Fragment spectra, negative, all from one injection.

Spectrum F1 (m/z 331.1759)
(59.014 100.0) "C2H3O2-" / (87.009 11.1) "C3H3O3-" / (199.978 8.3) / (206.773 9.7) / (271.120 12.5) / (273.225 9.1) /
(331.179 11.6) "C16H27O7- (precursor)"
Identity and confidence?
The ion is C16H27O7-. tR 112 s. Energy setting: 30.

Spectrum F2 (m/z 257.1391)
(83.050 25.3) "C5H7O- loss of C8H14O4" / (87.009 28.0) "C3H3O3- loss of C10H18O2" / (257.140 100.0) "C13H21O5- (precursor)"
What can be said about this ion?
The ion is C13H21O5-. tR 113 s. Energy setting: 30.

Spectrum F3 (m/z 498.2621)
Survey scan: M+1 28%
(59.014 4.2) "C2H3O2-" / (61.988 8.3) / (66.085 2.9) / (124.857 3.4) / (196.039 11.0) / (214.049 7.9) "C5H13NO6P-" /
(257.227 22.6) "C19H29-" / (284.282 2.9) / (301.217 100.0) "C20H29O2- loss of C5H12NO5P" / (394.908 2.9) / (481.379 3.0) / (498.262 6.4) "C25H41NO7P- (precursor)"
Best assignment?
LPE 20:5, C25H42NO7P, [M-H]-; lysophosphatidylethanolamine by its class-specific fragments. Double-bond position and branching are not determined. tR 114 s. Energy setting: 30.

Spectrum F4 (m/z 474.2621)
(59.014 24.9) "C2H3O2-" / (61.988 10.8) / (277.217 100.0) "C18H29O2- loss of C5H12NO5P" / (330.290 8.1)
Annotation?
The ion is C23H41NO7P-. Likely class: Glycerophospholipids. tR 113 s. Energy setting: 30.

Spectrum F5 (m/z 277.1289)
(59.014 100.0) "C2H3O2-" / (217.110 38.5)
Which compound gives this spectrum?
The ion is C12H21O7-. tR 114 s. Energy setting: 30.

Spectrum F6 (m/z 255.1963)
(59.014 5.7) "C2H3O2- loss of C13H24O" / (87.008 8.9) "C3H3O3- loss of C12H24" / (100.941 5.7) / (173.045 6.3) / (175.149 5.9) "C13H19- loss of C2H8O3" / (255.196 100.0) "C15H27O3- (precursor)"
What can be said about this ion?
The ion is C15H27O3-. tR 115 s. Energy setting: 30.

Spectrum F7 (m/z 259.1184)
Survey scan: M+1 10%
(54.949 20.1) / (57.035 20.1) "C3H5O-" / (59.014 67.6) "C2H3O2-" / (82.970 18.8) / (87.008 100.0) "C3H3O3- loss of C9H16O3" / (99.045 25.5) "C5H7O2- loss of C7H12O4" /
(143.072 17.7) "C7H11O3- loss of C5H8O3" / (259.119 96.9) "C12H19O6- (precursor)"
What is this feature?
The ion is C12H19O6-. tR 114 s. Energy setting: 30.

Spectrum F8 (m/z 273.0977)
(56.920 21.9) / (57.035 35.2) "C3H5O-" / (59.014 80.5) "C2H3O2-" / (87.008 34.5) "C3H3O3- loss of C9H14O4" / (87.045 23.4) "C4H7O2- loss of C8H10O5" / (97.066 26.8) "C6H9O- loss of C6H8O6" /
(143.072 35.9) "C7H11O3- loss of C5H6O4" / (213.077 100.0) "C10H13O5- loss of C2H4O2" / (273.099 95.6) "C12H17O7- (precursor)"
What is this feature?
The ion is C12H17O7-. tR 115 s. Energy setting: 30.

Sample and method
Source: Caenorhabditis elegans
Instrument: Thermo Orbitrap ID-X Tribrid
Material: whole worms (day 1 adults)
Medium: NGM plates with OP50, 51 mM NaCl
Genotype: wild type
Method: negative mode lipidomics, C18
Time: day 1 adult
Sample: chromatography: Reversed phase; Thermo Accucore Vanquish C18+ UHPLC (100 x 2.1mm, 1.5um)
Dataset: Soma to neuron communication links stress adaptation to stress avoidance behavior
